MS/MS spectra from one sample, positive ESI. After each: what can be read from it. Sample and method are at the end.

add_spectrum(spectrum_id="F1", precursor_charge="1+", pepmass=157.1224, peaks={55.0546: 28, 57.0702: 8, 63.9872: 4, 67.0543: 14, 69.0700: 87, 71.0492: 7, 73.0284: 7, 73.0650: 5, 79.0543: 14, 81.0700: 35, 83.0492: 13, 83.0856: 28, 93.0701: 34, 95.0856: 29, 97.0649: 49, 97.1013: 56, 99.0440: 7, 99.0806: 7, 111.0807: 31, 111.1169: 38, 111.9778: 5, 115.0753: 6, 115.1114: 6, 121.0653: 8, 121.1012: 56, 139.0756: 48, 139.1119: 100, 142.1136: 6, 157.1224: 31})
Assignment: C9H17O2+; most likely C9H16O2 as [M+H]+. No structure assigned. Likely class: Lactones. Elutes at 1352 s.
Ranked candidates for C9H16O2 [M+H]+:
- 0.03 Hept-trans-2-en-1-yl acetate, CCCCC=CCOC(C)=O
- 0.03 hex-2-en-1-yl propanoate, CCCC=CCOC(=O)CC
- 0.03 Delta-nonalactone, CCCCC1CCCC(=O)O1
- 0.03 Allyl hexanoate, C=CCOC(=O)CCCCC
- 0.88 something else
Peak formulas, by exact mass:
- 157.1224 precursor
- 139.1119 C9H15O+ loss of H2O
- 121.1012 C9H13+ loss of 2 H2O
- 115.1114 C7H15O+ loss of C2H2O
- 115.0753 C6H11O2+ loss of C3H6
- 111.1169 C8H15+ loss of CH2O2
- 111.0807 C7H11O+ loss of C2H6O
- 99.0806 C6H11O+ loss of C3H6O
- 99.0440 C5H7O2+ loss of C4H10
- 97.1013 C7H13+ loss of C2H4O2
- 97.0649 C6H9O+ loss of C3H8O
- 95.0856 C7H11+ loss of C2H6O2
- 93.0701 C7H9+ loss of C2H8O2
- 83.0856 C6H11+ loss of C3H6O2
- 83.0492 C5H7O+ loss of C4H10O
- 81.0700 C6H9+ loss of C3H8O2
- 79.0543 C6H7+ loss of C3H10O2
- 73.0650 C4H9O+ loss of C5H8O
- 73.0284 C3H5O2+ loss of C6H12
- 71.0492 C4H7O+ loss of C5H10O
- 69.0700 C5H9+ loss of C4H8O2
- 67.0543 C5H7+ loss of C4H10O2
- 57.0702 C4H9+
- 55.0546 C4H7+

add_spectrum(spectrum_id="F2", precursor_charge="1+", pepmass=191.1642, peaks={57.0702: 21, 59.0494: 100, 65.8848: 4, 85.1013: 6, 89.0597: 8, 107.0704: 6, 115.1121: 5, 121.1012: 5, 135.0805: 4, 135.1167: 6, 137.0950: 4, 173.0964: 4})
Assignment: C10H23O3+; most likely C10H22O3 as [M+H]+. No structure assigned. Likely class: Organooxygen compounds. Elutes at 1353 s.
Peak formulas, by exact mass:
- 121.1012 C9H13+ loss of CH10O3
- 115.1121 C7H15O+ loss of C3H8O2
- 107.0704 C4H11O3+ loss of C6H12
- 89.0597 C4H9O2+
- 85.1013 C6H13+
- 59.0494 C3H7O+
- 57.0702 C4H9+

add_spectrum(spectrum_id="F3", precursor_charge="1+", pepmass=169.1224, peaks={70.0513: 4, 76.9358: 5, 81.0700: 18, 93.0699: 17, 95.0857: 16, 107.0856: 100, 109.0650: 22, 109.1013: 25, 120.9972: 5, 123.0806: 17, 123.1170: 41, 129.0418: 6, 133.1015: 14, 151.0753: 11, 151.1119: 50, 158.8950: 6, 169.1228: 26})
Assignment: C10H17O2+; most likely C10H16O2 as [M+H]+. No structure assigned. Elutes at 1369 s.
Peak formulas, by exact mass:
- 169.1228 precursor
- 151.1119 C10H15O+ loss of H2O
- 133.1015 C10H13+ loss of 2 H2O
- 123.1170 C9H15+ loss of CH2O2
- 123.0806 C8H11O+ loss of C2H6O
- 109.1013 C8H13+ loss of C2H4O2
- 109.0650 C7H9O+ loss of C3H8O
- 107.0856 C8H11+ loss of C2H6O2
- 95.0857 C7H11+ loss of C3H6O2
- 93.0699 C7H9+ loss of C3H8O2
- 81.0700 C6H9+ loss of C4H8O2

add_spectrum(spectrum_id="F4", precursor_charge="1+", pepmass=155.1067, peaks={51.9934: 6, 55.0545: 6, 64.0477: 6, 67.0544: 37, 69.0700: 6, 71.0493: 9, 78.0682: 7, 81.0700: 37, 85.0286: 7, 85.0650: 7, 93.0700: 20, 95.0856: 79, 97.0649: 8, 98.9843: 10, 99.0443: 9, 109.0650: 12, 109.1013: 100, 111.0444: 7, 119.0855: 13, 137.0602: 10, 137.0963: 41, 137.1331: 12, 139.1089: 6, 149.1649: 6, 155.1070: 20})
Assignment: C9H15O2+; most likely C9H14O2 as [M+H]+. No structure assigned. Elutes at 1370 s.
Ranked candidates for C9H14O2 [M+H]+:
- 0.17 5-pent-1-enyloxolan-2-one, CCCC=CC1CCC(=O)O1
- 0.83 something else
Peak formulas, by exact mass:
- 155.1070 precursor
- 137.0963 C9H13O+ loss of H2O
- 119.0855 C9H11+ loss of 2 H2O
- 111.0444 C6H7O2+ loss of C3H8
- 109.1013 C8H13+ loss of CH2O2
- 109.0650 C7H9O+ loss of C2H6O
- 99.0443 C5H7O2+ loss of C4H8
- 97.0649 C6H9O+ loss of C3H6O
- 95.0856 C7H11+ loss of C2H4O2
- 93.0700 C7H9+ loss of C2H6O2
- 85.0650 C5H9O+ loss of C4H6O
- 85.0286 C4H5O2+ loss of C5H10
- 81.0700 C6H9+ loss of C3H6O2
- 71.0493 C4H7O+ loss of C5H8O
- 69.0700 C5H9+ loss of C4H6O2
- 67.0544 C5H7+ loss of C4H8O2
- 55.0545 C4H7+

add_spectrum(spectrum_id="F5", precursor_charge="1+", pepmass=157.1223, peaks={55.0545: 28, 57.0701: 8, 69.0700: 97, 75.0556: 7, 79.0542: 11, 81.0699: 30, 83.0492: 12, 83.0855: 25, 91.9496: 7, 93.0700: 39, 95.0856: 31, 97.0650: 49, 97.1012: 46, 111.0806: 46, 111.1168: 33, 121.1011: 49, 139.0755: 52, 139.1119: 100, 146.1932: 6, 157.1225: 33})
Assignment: C9H17O2+; most likely C9H16O2 as [M+H]+. No structure assigned. Likely class: Lactones. Elutes at 1374 s.
Ranked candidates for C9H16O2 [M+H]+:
- 0.03 Hept-trans-2-en-1-yl acetate, CCCCC=CCOC(C)=O
- 0.03 hex-2-en-1-yl propanoate, CCCC=CCOC(=O)CC
- 0.03 Delta-nonalactone, CCCCC1CCCC(=O)O1
- 0.03 Allyl hexanoate, C=CCOC(=O)CCCCC
- 0.88 something else
Peak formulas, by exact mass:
- 157.1225 precursor
- 139.1119 C9H15O+ loss of H2O
- 121.1011 C9H13+ loss of 2 H2O
- 111.1168 C8H15+ loss of CH2O2
- 111.0806 C7H11O+ loss of C2H6O
- 97.1012 C7H13+ loss of C2H4O2
- 97.0650 C6H9O+ loss of C3H8O
- 95.0856 C7H11+ loss of C2H6O2
- 93.0700 C7H9+ loss of C2H8O2
- 83.0855 C6H11+ loss of C3H6O2
- 83.0492 C5H7O+ loss of C4H10O
- 81.0699 C6H9+ loss of C3H8O2
- 79.0542 C6H7+ loss of C3H10O2
- 69.0700 C5H9+ loss of C4H8O2
- 57.0701 C4H9+
- 55.0545 C4H7+

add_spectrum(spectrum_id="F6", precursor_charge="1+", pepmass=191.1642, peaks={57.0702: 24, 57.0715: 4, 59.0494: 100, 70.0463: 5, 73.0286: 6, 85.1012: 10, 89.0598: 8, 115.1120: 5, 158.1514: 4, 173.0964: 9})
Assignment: C10H23O3+; most likely C10H22O3 as [M+H]+. No structure assigned. Likely class: Organooxygen compounds. Elutes at 1374 s.
Peak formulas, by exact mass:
- 115.1120 C7H15O+ loss of C3H8O2
- 89.0598 C4H9O2+
- 85.1012 C6H13+
- 73.0286 C3H5O2+
- 59.0494 C3H7O+
- 57.0702 C4H9+

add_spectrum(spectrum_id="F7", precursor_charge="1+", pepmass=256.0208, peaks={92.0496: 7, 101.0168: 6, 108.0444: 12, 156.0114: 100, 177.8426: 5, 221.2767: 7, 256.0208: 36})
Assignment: [M+H]+ of C9H9N3O2S2: Sulfathiazole, Nc1ccc(S(=O)(=O)Nc2nccs2)cc1, or an isomer much like it. Likely class: Benzene and substituted derivatives. Elutes at 1383 s.
Ranked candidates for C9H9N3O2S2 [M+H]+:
- 0.29 Sulfathiazole, Nc1ccc(S(=O)(=O)Nc2nccs2)cc1
- 0.71 something else
Peak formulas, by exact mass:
- 256.0208 precursor
- 156.0114 C6H6NO2S+
- 108.0444 C6H6NO+
- 101.0168 C3H5N2S+
- 92.0496 C6H6N+

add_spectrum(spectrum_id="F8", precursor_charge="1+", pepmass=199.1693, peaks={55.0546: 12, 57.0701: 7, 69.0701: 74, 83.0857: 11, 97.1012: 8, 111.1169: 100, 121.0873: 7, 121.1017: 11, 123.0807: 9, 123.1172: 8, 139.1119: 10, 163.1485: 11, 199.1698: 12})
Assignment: The ion is C12H23O2+. Elutes at 1387 s.
Peak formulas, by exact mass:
- 199.1698 precursor
- 163.1485 C12H19+ loss of 2 H2O
- 139.1119 C9H15O+ loss of C3H8O
- 123.1172 C9H15+ loss of C3H8O2
- 121.1017 C9H13+ loss of C3H10O2
- 111.1169 C8H15+ loss of C4H8O2
- 97.1012 C7H13+
- 83.0857 C6H11+
- 69.0701 C5H9+
- 57.0701 C4H9+
- 55.0546 C4H7+

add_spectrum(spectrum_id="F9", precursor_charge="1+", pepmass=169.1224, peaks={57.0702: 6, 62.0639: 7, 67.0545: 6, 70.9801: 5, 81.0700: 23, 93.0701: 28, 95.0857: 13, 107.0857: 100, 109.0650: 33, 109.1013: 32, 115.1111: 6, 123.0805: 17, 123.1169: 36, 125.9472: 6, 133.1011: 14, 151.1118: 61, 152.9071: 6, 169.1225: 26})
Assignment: C10H17O2+; most likely C10H16O2 as [M+H]+. No structure assigned. Elutes at 1390 s.
Peak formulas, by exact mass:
- 169.1225 precursor
- 151.1118 C10H15O+ loss of H2O
- 133.1011 C10H13+ loss of 2 H2O
- 123.1169 C9H15+ loss of CH2O2
- 123.0805 C8H11O+ loss of C2H6O
- 115.1111 C7H15O+ loss of C3H2O
- 109.1013 C8H13+ loss of C2H4O2
- 109.0650 C7H9O+ loss of C3H8O
- 107.0857 C8H11+ loss of C2H6O2
- 95.0857 C7H11+ loss of C3H6O2
- 93.0701 C7H9+ loss of C3H8O2
- 81.0700 C6H9+ loss of C4H8O2
- 67.0545 C5H7+
- 57.0702 C4H9+

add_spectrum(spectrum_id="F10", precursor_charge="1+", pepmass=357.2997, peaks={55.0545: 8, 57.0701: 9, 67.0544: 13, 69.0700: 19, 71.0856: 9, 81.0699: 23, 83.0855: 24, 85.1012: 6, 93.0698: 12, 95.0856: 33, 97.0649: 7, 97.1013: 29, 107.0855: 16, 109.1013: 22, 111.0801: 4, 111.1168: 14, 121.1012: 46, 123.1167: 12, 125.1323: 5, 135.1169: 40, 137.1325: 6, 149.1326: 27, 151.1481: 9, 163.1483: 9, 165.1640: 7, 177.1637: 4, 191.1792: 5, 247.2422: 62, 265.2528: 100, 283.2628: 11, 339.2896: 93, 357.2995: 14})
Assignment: MG 18:1, C21H40O4, [M+H]+ (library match). (monoacylglycerol). Elutes at 1405 s.
Peak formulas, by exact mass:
- 357.2995 precursor
- 339.2896 C21H39O3+ loss of H2O
- 283.2628 C18H35O2+ loss of C3H6O2
- 265.2528 C18H33O+ loss of C3H8O3
- 247.2422 C18H31+
- 191.1792 C14H23+
- 177.1637 C13H21+
- 165.1640 C12H21+
- 163.1483 C12H19+
- 151.1481 C11H19+
- 149.1326 C11H17+
- 137.1325 C10H17+
- 135.1169 C10H15+
- 125.1323 C9H17+
- 123.1167 C9H15+
- 121.1012 C9H13+
- 111.1168 C8H15+
- 111.0801 C7H11O+
- 109.1013 C8H13+
- 107.0855 C8H11+
- 97.1013 C7H13+
- 97.0649 C6H9O+
- 95.0856 C7H11+
- 93.0698 C7H9+
- 85.1012 C6H13+
- 83.0855 C6H11+
- 81.0699 C6H9+
- 71.0856 C5H11+
- 69.0700 C5H9+
- 67.0544 C5H7+
- 57.0701 C4H9+
- 55.0545 C4H7+

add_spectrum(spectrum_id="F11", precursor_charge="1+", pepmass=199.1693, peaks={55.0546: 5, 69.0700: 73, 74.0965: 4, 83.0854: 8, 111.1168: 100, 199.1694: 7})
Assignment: The ion is C12H23O2+. Elutes at 1408 s.
Peak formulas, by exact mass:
- 199.1694 precursor
- 111.1168 C8H15+ loss of C4H8O2
- 83.0854 C6H11+
- 69.0700 C5H9+
- 55.0546 C4H7+

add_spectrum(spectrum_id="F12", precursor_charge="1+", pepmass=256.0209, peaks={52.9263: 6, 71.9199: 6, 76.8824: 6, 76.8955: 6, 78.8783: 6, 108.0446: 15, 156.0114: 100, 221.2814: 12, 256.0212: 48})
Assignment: [M+H]+ of C9H9N3O2S2: Sulfathiazole, Nc1ccc(S(=O)(=O)Nc2nccs2)cc1, or an isomer much like it. Likely class: Benzene and substituted derivatives. Elutes at 1414 s.
Ranked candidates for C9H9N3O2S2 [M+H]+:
- 0.29 Sulfathiazole, Nc1ccc(S(=O)(=O)Nc2nccs2)cc1
- 0.71 something else
Peak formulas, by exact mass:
- 256.0212 precursor
- 156.0114 C6H6NO2S+
- 108.0446 C6H6NO+

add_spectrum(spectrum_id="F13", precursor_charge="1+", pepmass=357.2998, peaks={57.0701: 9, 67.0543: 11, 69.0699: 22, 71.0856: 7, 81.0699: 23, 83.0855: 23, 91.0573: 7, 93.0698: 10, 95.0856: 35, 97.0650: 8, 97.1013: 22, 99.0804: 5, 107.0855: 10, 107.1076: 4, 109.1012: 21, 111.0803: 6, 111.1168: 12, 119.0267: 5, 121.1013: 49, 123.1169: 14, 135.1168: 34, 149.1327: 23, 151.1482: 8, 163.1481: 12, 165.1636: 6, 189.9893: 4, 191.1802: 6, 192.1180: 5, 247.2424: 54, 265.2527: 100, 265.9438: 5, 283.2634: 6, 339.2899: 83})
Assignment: MG 18:1, C21H40O4, [M+H]+ (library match). Class: monoacylglycerol. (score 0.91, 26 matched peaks). Elutes at 1427 s.
Peak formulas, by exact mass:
- 339.2899 C21H39O3+ loss of H2O
- 283.2634 C18H35O2+ loss of C3H6O2
- 265.2527 C18H33O+ loss of C3H8O3
- 247.2424 C18H31+
- 191.1802 C14H23+
- 165.1636 C12H21+
- 163.1481 C12H19+
- 151.1482 C11H19+
- 149.1327 C11H17+
- 135.1168 C10H15+
- 123.1169 C9H15+
- 121.1013 C9H13+
- 111.1168 C8H15+
- 111.0803 C7H11O+
- 109.1012 C8H13+
- 107.0855 C8H11+
- 97.1013 C7H13+
- 97.0650 C6H9O+
- 95.0856 C7H11+
- 93.0698 C7H9+
- 83.0855 C6H11+
- 81.0699 C6H9+
- 71.0856 C5H11+
- 69.0699 C5H9+
- 67.0543 C5H7+
- 57.0701 C4H9+

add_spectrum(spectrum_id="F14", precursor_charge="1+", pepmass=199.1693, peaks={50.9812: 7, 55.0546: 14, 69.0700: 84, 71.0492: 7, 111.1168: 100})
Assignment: The ion is C12H23O2+. Elutes at 1430 s.
Ranked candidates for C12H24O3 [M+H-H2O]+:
- 0.16 CC(C)C(=O)OCC(C)(C)C(O)C(C)C
- 0.84 something else
Peak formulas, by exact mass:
- 111.1168 C8H15+ loss of C4H8O2
- 71.0492 C4H7O+
- 69.0700 C5H9+
- 55.0546 C4H7+

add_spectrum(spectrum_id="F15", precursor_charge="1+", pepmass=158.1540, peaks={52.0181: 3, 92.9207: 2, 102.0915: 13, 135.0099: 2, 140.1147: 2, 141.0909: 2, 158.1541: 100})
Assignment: C9H20NO+; most likely C9H19NO as [M+H]+. No structure assigned. Elutes at 1437 s.
Peak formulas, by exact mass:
- 158.1541 precursor
- 102.0915 C5H12NO+ loss of C4H8

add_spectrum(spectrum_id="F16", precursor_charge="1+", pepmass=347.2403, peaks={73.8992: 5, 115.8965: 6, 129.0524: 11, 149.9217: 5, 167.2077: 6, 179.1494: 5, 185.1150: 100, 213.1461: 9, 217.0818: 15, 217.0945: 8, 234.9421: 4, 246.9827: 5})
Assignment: The ion is C16H36NaO6+. Elutes at 1439 s.
Peak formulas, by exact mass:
- 213.1461 C10H22NaO3+
- 185.1150 C8H18NaO3+
- 129.0524 C4H10NaO3+

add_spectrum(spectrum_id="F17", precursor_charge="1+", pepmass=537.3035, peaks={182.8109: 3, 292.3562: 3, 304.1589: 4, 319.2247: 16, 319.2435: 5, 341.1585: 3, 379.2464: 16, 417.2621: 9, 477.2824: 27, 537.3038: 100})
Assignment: C27H46NaO9+; most likely C27H46O9 as [M+Na]+. No structure assigned. Elutes at 1448 s.
Peak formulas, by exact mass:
- 537.3038 precursor
- 477.2824 C25H42NaO7+ loss of C2H4O2
- 417.2621 C23H38NaO5+
- 379.2464 C20H36NaO5+
- 319.2247 C18H32NaO3+

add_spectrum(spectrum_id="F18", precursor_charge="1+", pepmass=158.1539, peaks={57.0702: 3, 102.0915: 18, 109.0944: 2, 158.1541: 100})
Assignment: C9H20NO+; most likely C9H19NO as [M+H]+. No structure assigned. Elutes at 1460 s.
Ranked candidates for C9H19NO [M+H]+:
- 0.09 N-tert-butyl-2,2-dimethylpropanamide, CC(C)(C)NC(=O)C(C)(C)C
- 0.04 N,N-dibutylformamide, CCCCN(C=O)CCCC
- 0.03 3-(tert-butylamino)pentan-2-one, CCC(NC(C)(C)C)C(C)=O
- 0.84 something else
Peak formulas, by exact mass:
- 158.1541 precursor
- 102.0915 C5H12NO+ loss of C4H8
- 57.0702 C4H9+

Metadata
Run type: pooled QC
Method: laboratory 24
Study: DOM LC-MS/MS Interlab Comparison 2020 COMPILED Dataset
